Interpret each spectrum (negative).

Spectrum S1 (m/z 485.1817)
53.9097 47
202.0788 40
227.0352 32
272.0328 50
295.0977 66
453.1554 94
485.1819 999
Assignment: Ion formula probably C26H29O9-. Estimated probability 0.53.
Peaks: m/z 485.1819 C26H29O9- (precursor); m/z 453.1554 C25H25O8- (CH4O lost); m/z 295.0977 C18H15O4-; m/z 272.0328 C14H8O6-•; m/z 227.0352 C13H7O4-

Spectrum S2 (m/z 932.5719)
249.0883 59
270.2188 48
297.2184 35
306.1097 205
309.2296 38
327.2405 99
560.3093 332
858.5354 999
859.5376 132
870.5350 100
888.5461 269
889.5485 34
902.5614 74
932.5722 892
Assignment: Ion formula C47H78N7O12-; adduct and structure open. Estimated probability 0.94.
Peaks: m/z 932.5722 C47H78N7O12- (precursor); m/z 902.5614 C46H76N7O11- (CH2O lost); m/z 888.5461 C45H74N7O11- (C2H4O lost); m/z 870.5350 C45H72N7O10- (C2H6O2 lost); m/z 858.5354 C44H72N7O10- (C3H6O2 lost); m/z 560.3093 C28H42N5O7-; m/z 327.2405 C16H31N4O3-; m/z 306.1097 C14H16N3O5-; m/z 270.2188 C14H28N3O2-; m/z 249.0883 C12H13N2O4-

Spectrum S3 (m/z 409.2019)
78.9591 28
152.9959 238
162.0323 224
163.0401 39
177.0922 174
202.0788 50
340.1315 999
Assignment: Likely formula C25H30O5 ([M-H]-, ion C25H29O5-). Estimated probability 0.98.
Peaks: m/z 340.1315 C20H20O5-•; m/z 177.0922 C11H13O2-; m/z 162.0323 C9H6O3-•

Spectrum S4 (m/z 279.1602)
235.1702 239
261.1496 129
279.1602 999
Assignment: Likely formula C16H24O4 ([M-H]-, ion C16H23O4-). Estimated probability 0.95.
Peaks: m/z 279.1602 C16H23O4- (precursor); m/z 261.1496 C16H21O3- (H2O lost); m/z 235.1702 C15H23O2- (CO2 lost)

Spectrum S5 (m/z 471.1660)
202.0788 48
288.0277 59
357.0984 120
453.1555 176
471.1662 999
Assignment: Likely formula C25H28O9 ([M-H]-, ion C25H27O9-). Estimated probability 0.93.
Peaks: m/z 471.1662 C25H27O9- (precursor); m/z 453.1555 C25H25O8- (H2O lost); m/z 357.0984 C19H17O7-; m/z 288.0277 C14H8O7-•

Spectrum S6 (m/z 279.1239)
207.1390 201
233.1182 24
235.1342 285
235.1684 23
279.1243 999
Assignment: Ion formula C15H19O5-; adduct and structure open. Estimated probability 1.00.
Peaks: m/z 279.1243 C15H19O5- (precursor); m/z 235.1342 C14H19O3- (CO2 lost); m/z 233.1182 C14H17O3- (CH2O2 lost); m/z 207.1390 C13H19O2- (C2O3 lost)

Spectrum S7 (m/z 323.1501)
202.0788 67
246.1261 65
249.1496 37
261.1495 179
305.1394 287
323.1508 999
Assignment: Ion formula C17H23O6-; adduct and structure open. Estimated probability 1.00.
Peaks: m/z 323.1508 C17H23O6- (precursor); m/z 305.1394 C17H21O5- (H2O lost); m/z 261.1495 C16H21O3- (CH2O3 lost); m/z 249.1496 C15H21O3- (C2H2O3 lost); m/z 246.1261 C15H18O3-•

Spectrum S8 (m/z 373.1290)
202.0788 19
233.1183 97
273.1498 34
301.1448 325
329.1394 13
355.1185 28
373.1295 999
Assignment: Likely formula C20H22O7 ([M-H]-, ion C20H21O7-). Estimated probability 0.78.
Peaks: m/z 373.1295 C20H21O7- (precursor); m/z 355.1185 C20H19O6- (H2O lost); m/z 301.1448 C18H21O4- (C2O3 lost); m/z 273.1498 C17H21O3- (C3O4 lost); m/z 233.1183 C14H17O3-
Ranked candidates for C20H22O7 [M-H]-: Tinosporide, CC12CC(c3ccoc3)OC(=O)C1CCC1(C)C2C2OC(=O)C1(O)C1OC21: 0.29; CC1CC(=O)C23COC4OC(C5=CC(=O)OC5=O)CC14C2CCCC31CO1: 0.09; not listed: 0.62

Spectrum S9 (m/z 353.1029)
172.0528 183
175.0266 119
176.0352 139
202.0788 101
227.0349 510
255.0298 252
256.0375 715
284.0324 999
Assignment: Likely formula C20H18O6 ([M-H]-, ion C20H17O6-). Estimated probability 0.99.
Peaks: m/z 284.0324 C15H8O6-•; m/z 256.0375 C14H8O5-•; m/z 227.0349 C13H7O4-; m/z 172.0528 C11H8O2-•

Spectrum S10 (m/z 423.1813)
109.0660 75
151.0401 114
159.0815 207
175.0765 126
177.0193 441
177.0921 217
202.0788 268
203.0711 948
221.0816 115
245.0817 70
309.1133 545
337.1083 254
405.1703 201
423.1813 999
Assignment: Likely formula C25H28O6 ([M-H]-, ion C25H27O6-). Estimated probability 0.98.
Peaks: m/z 423.1813 C25H27O6- (precursor); m/z 405.1703 C25H25O5- (H2O lost); m/z 337.1083 C20H17O5- (C5H10O lost); m/z 309.1133 C19H17O4-; m/z 245.0817 C14H13O4-; m/z 221.0816 C12H13O4-; m/z 203.0711 C12H11O3-; m/z 177.0921 C11H13O2-; m/z 177.0193 C9H5O4-; m/z 175.0765 C11H11O2-; m/z 159.0815 C11H11O-; m/z 151.0401 C8H7O3-; m/z 109.0660 C7H9O-
Ranked candidates for C25H28O6 [M-H]-: C=C(C)C1COc2c(C)cc(O)c(C(=O)c3c(O)ccc(CC=C(C)C)c3O)c2C1O: 0.24; Arugosin C, CC(C)=CCc1ccc2c(c1O)C(=O)c1c(O)cc(C)c3c1C(O2)C(C(C)(C)O)CO3: 0.19; arugosin A (hydroxy-aldehyde form), CC(C)=CCOc1c(C)cc(O)c(C(=O)c2c(O)ccc(CC=C(C)C)c2O)c1C=O: 0.05; arugosin A (lactol form), CC(C)=CCOc1c(C)cc(O)c2c1C(O)Oc1ccc(CC=C(C)C)c(O)c1C2=O: 0.03; not listed: 0.49

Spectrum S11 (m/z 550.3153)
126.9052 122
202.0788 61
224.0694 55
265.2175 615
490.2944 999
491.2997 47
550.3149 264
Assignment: Level 3: LPC 17:2 | C25H48NO7P | [M+HCOO]-. Double-bond position and branching are not determined.
Peaks: m/z 550.3149 C26H49NO9P- (precursor); m/z 490.2944 C24H45NO7P- (C2H4O2 lost); m/z 265.2175 C17H29O2-; m/z 224.0694 C7H15NO5P-

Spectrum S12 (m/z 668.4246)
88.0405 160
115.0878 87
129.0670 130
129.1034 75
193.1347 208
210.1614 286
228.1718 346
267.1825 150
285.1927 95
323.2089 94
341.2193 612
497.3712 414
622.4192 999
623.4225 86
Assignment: Ion formula C33H58N5O9-; adduct and structure open. Likely class: Peptidomimetics. Estimated probability 0.99.
Peaks: m/z 622.4192 C32H56N5O7- (CH2O2 lost); m/z 497.3712 C26H49N4O5-; m/z 341.2193 C16H29N4O4-; m/z 323.2089 C16H27N4O3-; m/z 285.1927 C13H25N4O3-; m/z 267.1825 C13H23N4O2-; m/z 228.1718 C11H22N3O2-; m/z 210.1614 C11H20N3O-; m/z 193.1347 C11H17N2O-; m/z 129.1034 C6H13N2O-; m/z 129.0670 C5H9N2O2-; m/z 115.0878 C5H11N2O-; m/z 88.0405 C3H6NO2-

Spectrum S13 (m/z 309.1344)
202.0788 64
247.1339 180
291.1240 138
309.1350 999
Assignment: Likely formula C16H22O6 ([M-H]-, ion C16H21O6-). Estimated probability 0.93.
Peaks: m/z 309.1350 C16H21O6- (precursor); m/z 291.1240 C16H19O5- (H2O lost); m/z 247.1339 C15H19O3- (CH2O3 lost)

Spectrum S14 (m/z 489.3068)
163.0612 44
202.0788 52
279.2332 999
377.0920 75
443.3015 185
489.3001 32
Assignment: Ion formula C25H45O9-; adduct and structure open. Likely class: Fatty Acyls. Estimated probability 1.00.
Peaks: m/z 443.3015 C24H43O7- (CH2O2 lost); m/z 279.2332 C18H31O2-; m/z 163.0612 C6H11O5-

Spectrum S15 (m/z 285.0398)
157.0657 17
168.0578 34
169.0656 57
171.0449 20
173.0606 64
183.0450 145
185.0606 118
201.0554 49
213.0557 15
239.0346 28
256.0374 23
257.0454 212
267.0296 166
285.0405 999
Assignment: Ion formula C15H9O6-; adduct and structure open. Estimated probability 0.98.
Peaks: m/z 285.0405 C15H9O6- (precursor); m/z 257.0454 C14H9O5- (CO lost); m/z 256.0374 C14H8O5-•; m/z 213.0557 C13H9O3- (C2O3 lost); m/z 201.0554 C12H9O3- (C3O3 lost); m/z 185.0606 C12H9O2- (C3O4 lost); m/z 183.0450 C12H7O2-; m/z 171.0449 C11H7O2-; m/z 169.0656 C12H9O-; m/z 168.0578 C12H8O-•

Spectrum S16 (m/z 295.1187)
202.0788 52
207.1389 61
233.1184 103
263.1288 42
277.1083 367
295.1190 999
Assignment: Likely formula C15H20O6 ([M-H]-, ion C15H19O6-). Estimated probability 1.00.
Peaks: m/z 295.1190 C15H19O6- (precursor); m/z 277.1083 C15H17O5- (H2O lost); m/z 233.1184 C14H17O3- (CH2O3 lost); m/z 207.1389 C13H19O2- (C2O4 lost)
Ranked candidates for C15H20O6 [M-H]-: 3,5-bis(carboxymethyl)adamantane-1-carboxylic acid, O=C(O)CC12CC3CC(CC(=O)O)(C1)CC(C(=O)O)(C3)C2: 0.10; 5-(carboxymethyl)-7-methyladamantane-1,3-dicarboxylic acid, CC12CC3(CC(=O)O)CC(C(=O)O)(C1)CC(C(=O)O)(C2)C3: 0.04; O=C(O)CCCCCCCc1cc(O)cc(O)c1C(=O)O (in silico): 0.03; not listed: 0.83

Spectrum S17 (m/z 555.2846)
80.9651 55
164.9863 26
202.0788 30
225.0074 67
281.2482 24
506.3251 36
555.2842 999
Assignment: Likely formula C25H48O11S ([M-H]-, ion C25H47O11S-). Likely class: Glycerolipids. Estimated probability 0.95.
Peaks: m/z 555.2842 C25H47O11S- (precursor); m/z 281.2482 C18H33O2-; m/z 225.0074 C6H9O7S-; m/z 164.9863 C4H5O5S-; m/z 80.9651 HO3S-

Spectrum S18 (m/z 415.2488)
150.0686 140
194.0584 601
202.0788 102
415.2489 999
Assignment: Likely formula C25H36O5 ([M-H]-, ion C25H35O5-). Likely class: Prenol lipids. Estimated probability 0.98.
Peaks: m/z 415.2489 C25H35O5- (precursor); m/z 194.0584 C10H10O4-•; m/z 150.0686 C9H10O2-•
Ranked candidates for C25H36O5 [M-H]-: CC(=CCC1(C)C(=O)C(C)=C(O)C(C(=O)O)=C1C)CCC=C(C)CCC1OC1(C)C: 0.21; COC(=O)C1=C(C)C(C)(CC=C(C)CCC=C(C)CCC2OC2(C)C)C(=O)C=C1O: 0.04; CC1=C2OC3(CC2(C)C(C)=C(C(=O)O)C1=O)C(C)CCC1C(C)(C)C(O)CCC13C: 0.03; not listed: 0.72

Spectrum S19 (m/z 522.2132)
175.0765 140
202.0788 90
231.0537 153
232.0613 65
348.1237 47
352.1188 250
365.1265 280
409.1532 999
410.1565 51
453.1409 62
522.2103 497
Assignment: Likely formula C29H33NO8 ([M-H]-, ion C29H32NO8-). Estimated probability 0.71.
Peaks: m/z 522.2103 C29H32NO8- (precursor); m/z 409.1532 C23H23NO6-•; m/z 365.1265 C21H19NO5-•; m/z 352.1188 C20H18NO5-; m/z 348.1237 C21H18NO4-; m/z 232.0613 C12H10NO4-; m/z 231.0537 C12H9NO4-•; m/z 175.0765 C11H11O2-

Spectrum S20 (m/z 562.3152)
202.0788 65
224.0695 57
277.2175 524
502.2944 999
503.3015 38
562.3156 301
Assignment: LPC 18:3, C26H48NO7P, [M+HCOO]-; lysophosphatidylcholine by its class-specific fragments. The chain is known only by its carbons and double bonds.
Peaks: m/z 562.3156 C27H49NO9P- (precursor); m/z 502.2944 C25H45NO7P- (C2H4O2 lost); m/z 277.2175 C18H29O2-; m/z 224.0695 C7H15NO5P-

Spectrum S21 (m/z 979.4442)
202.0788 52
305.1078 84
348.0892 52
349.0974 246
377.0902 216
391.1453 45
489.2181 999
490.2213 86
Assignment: Ion formula C64H59N4O6-; adduct and structure open. Likely class: Prenol lipids. Another ion of the same compound would help confirm this. Estimated probability 0.96.
Peaks: m/z 489.2181 C32H29N2O3-; m/z 391.1453 C26H19N2O2-; m/z 349.0974 C23H13N2O2-; m/z 305.1078 C22H13N2-

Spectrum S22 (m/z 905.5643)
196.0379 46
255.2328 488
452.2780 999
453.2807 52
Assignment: Ion formula C42H87N2O14P2-; adduct and structure open. Likely class: Glycerophospholipids. Estimated probability 0.95.
Peaks: m/z 452.2780 C21H43NO7P-; m/z 255.2328 C16H31O2-; m/z 196.0379 C5H11NO5P-

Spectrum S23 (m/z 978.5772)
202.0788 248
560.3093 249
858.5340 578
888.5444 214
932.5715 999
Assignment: Ion formula C48H80N7O14-; adduct and structure open. Another ion of the same compound would help confirm this. Estimated probability 0.92.
Peaks: m/z 932.5715 C47H78N7O12- (CH2O2 lost); m/z 888.5444 C45H74N7O11- (C3H6O3 lost); m/z 560.3093 C28H42N5O7-

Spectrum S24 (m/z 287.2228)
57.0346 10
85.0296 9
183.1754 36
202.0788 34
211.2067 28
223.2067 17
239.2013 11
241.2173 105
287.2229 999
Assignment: Ion formula C16H31O4-; adduct and structure open. Likely class: Fatty Acyls. Estimated probability 1.00.
Peaks: m/z 287.2229 C16H31O4- (precursor); m/z 241.2173 C15H29O2- (CH2O2 lost); m/z 239.2013 C15H27O2- (CH4O2 lost); m/z 223.2067 C15H27O- (CH2O2 + H2O lost); m/z 211.2067 C14H27O- (C2H4O3 lost); m/z 183.1754 C12H23O-; m/z 85.0296 C4H5O2-; m/z 57.0346 C3H5O-

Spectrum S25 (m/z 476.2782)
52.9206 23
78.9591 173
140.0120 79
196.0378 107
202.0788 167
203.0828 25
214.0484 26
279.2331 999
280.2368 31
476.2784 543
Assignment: [M-H]- of LPE 18:2, C23H44NO7P (rule-based lipid annotation). Double-bond position and branching are not determined.
Peaks: m/z 476.2784 C23H43NO7P- (precursor); m/z 279.2331 C18H31O2-; m/z 196.0378 C5H11NO5P-; m/z 140.0120 C2H7NO4P-; m/z 78.9591 O3P-

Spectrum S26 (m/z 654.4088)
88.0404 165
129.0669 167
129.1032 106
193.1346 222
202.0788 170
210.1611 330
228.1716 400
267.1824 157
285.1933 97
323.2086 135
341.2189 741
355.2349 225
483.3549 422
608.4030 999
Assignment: Ion formula C32H56N5O9-; adduct and structure open. Likely class: Peptidomimetics. Estimated probability 1.00.
Peaks: m/z 608.4030 C31H54N5O7- (CH2O2 lost); m/z 355.2349 C17H31N4O4-; m/z 323.2086 C16H27N4O3-; m/z 285.1933 C13H25N4O3-; m/z 267.1824 C13H23N4O2-; m/z 228.1716 C11H22N3O2-; m/z 210.1611 C11H20N3O-; m/z 193.1346 C11H17N2O-; m/z 129.1032 C6H13N2O-; m/z 129.0669 C5H9N2O2-; m/z 88.0404 C3H6NO2-

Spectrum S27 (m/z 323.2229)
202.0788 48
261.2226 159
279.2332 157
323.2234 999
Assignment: Likely formula C19H32O4 ([M-H]-, ion C19H31O4-). Estimated probability 0.92.
Peaks: m/z 323.2234 C19H31O4- (precursor); m/z 279.2332 C18H31O2- (CO2 lost); m/z 261.2226 C18H29O- (CH2O3 lost)
Ranked candidates for C19H32O4 [M-H]-: CC1=C(CCC2(C)CCC(C(C)C(=O)O)OO2)C(C)(C)CCC1: 0.14; not listed: 0.86

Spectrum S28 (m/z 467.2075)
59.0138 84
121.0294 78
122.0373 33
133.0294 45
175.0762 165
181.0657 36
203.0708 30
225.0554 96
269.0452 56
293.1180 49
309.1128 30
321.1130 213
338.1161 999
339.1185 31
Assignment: Ion formula C27H31O7-; adduct and structure open. Estimated probability 0.98.
Peaks: m/z 338.1161 C20H18O5-•; m/z 321.1130 C20H17O4-; m/z 293.1180 C19H17O3-; m/z 269.0452 C15H9O5-; m/z 225.0554 C14H9O3-; m/z 175.0762 C11H11O2-; m/z 133.0294 C8H5O2-; m/z 121.0294 C7H5O2-; m/z 59.0138 C2H3O2-

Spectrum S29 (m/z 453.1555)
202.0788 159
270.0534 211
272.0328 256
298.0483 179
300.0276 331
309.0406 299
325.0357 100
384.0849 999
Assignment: Likely formula C25H26O8 ([M-H]-, ion C25H25O8-). Estimated probability 0.81.
Peaks: m/z 384.0849 C20H16O8-•; m/z 325.0357 C17H9O7-; m/z 309.0406 C17H9O6-; m/z 300.0276 C15H8O7-•; m/z 298.0483 C16H10O6-•; m/z 272.0328 C14H8O6-•; m/z 270.0534 C15H10O5-•

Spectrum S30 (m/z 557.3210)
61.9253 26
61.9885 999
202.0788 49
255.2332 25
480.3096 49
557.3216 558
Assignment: The ion is best explained as C23H46FN4O10-.
Peaks: m/z 557.3216 C23H46FN4O10- (precursor); m/z 480.3096 C22H43FN3O7- (CH3NO3 lost)

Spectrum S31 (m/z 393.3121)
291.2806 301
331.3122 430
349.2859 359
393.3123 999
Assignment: Ion formula C23H41N2O3-; adduct and structure open. Estimated probability 0.96.
Peaks: m/z 393.3123 C23H41N2O3- (precursor); m/z 349.2859 C21H37N2O2- (C2H4O lost); m/z 331.3122 C22H39N2- (CH2O3 lost); m/z 291.2806 C19H35N2-

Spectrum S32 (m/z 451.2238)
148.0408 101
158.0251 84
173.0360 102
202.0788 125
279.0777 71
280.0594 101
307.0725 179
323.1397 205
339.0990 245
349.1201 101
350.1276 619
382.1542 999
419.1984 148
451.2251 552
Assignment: C26H31N2O5- fits the precursor and fragments; [M-H]- of C26H32N2O5. Structure not assigned.
Peaks: m/z 451.2251 C26H31N2O5- (precursor); m/z 419.1984 C25H27N2O4- (CH4O lost); m/z 382.1542 C21H22N2O5-•; m/z 350.1276 C20H18N2O4-•; m/z 349.1201 C20H17N2O4-; m/z 339.0990 C18H15N2O5-; m/z 323.1397 C19H19N2O3-; m/z 307.0725 C17H11N2O4-; m/z 279.0777 C16H11N2O3-; m/z 173.0360 C9H5N2O2-; m/z 148.0408 C8H6NO2-

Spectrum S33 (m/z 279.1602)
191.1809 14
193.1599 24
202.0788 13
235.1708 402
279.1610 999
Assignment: Likely formula C16H24O4 ([M-H]-, ion C16H23O4-). Estimated probability 1.00.
Peaks: m/z 279.1610 C16H23O4- (precursor); m/z 235.1708 C15H23O2- (CO2 lost); m/z 193.1599 C13H21O- (C3H2O3 lost)
Ranked candidates for C16H24O4 [M-H]-: 2,4-dihydroxy-6-nonylbenzoic acid, CCCCCCCCCc1cc(O)cc(O)c1C(=O)O (in silico): 0.15; Cytosporone U, CCCCCCCCc1c(O)cc(O)cc1CC(=O)O: 0.03; not listed: 0.82
